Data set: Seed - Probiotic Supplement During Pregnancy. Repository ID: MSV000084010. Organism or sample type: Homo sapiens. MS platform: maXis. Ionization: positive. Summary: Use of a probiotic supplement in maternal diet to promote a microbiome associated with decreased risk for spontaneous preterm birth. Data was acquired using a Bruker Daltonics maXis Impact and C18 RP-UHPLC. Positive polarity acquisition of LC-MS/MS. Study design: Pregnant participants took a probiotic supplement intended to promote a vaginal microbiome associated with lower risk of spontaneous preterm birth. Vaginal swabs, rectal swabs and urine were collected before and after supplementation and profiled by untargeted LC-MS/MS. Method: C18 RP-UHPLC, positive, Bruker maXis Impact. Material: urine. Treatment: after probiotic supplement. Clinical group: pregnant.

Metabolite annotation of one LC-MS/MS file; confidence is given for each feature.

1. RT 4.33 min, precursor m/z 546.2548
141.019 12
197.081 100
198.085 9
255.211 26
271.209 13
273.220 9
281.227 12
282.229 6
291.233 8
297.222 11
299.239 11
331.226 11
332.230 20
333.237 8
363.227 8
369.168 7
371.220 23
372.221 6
No annotation.

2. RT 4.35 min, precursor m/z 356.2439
79.055 14 C6H7+
81.071 11 C6H9+
85.028 16 C4H5O2+
91.054 6 C7H7+
93.070 31 C7H9+
95.082 7
97.064 11 C6H9O+
107.086 34 C8H11+
109.101 13 C8H13+
133.100 6
135.117 100 C10H15+
136.122 10
144.102 21 C7H14NO2+
149.134 12
151.147 10
153.128 19 C10H17O+
161.134 6 C12H17+
356.244 76 C19H34NO5+ precursor
The ion is C19H34NO5+. Estimated probability 0.99.

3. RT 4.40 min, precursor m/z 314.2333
81.070 5 C6H9+
85.029 100 C4H5O2+
86.032 5
95.085 3
107.086 3
109.101 12 C8H13+
135.118 8 C10H15+
144.102 12 C7H14NO2+
153.127 12 C10H17O+
255.159 8 C14H23O4+ (C3H9N lost)
312.217 4
314.232 19 C17H32NO4+ precursor
CAR 10:1, C17H31NO4, [M+H]+; acylcarnitine by its class-specific fragments. Double-bond position and branching are not determined.

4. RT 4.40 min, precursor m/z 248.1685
69.071 19 C5H9+
81.071 12
83.050 6 C5H7O+
83.086 8 C6H11+
93.070 27 C7H9+
95.086 18 C7H11+
97.065 34 C6H9O+
107.085 41 C8H11+
109.101 13 C8H13+
111.080 12 C7H11O+
111.115 10
133.101 7 C10H13+
135.117 100 C10H15+
136.122 13
143.089 8 C8H15S+
153.127 44 C10H17O+ (C2H9NOS lost)
171.138 10 C10H19O2+ (C2H7NS lost)
231.141 9 C12H23O2S+ (NH3 lost)
The ion is C12H26NO2S+. This ion alone may not settle the call. Estimated probability 0.94.

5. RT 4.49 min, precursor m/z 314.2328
85.029 100 C4H5O2+
93.070 8 C7H9+
99.044 22 C5H7O2+
105.035 12
109.100 10
135.118 9 C10H15+
144.102 13 C7H14NO2+
145.106 7
149.060 9 C9H9O2+
153.127 13 C10H17O+
157.050 21 C7H9O4+
159.119 7
171.140 14
201.054 16
255.158 22
256.142 7
256.166 11
314.234 48 C17H32NO4+ precursor
Fragments are those of a acylcarnitine. Mass fits CAR 10:1, C17H31NO4, as [M+H]+. The chain is known only by its carbons and double bonds.
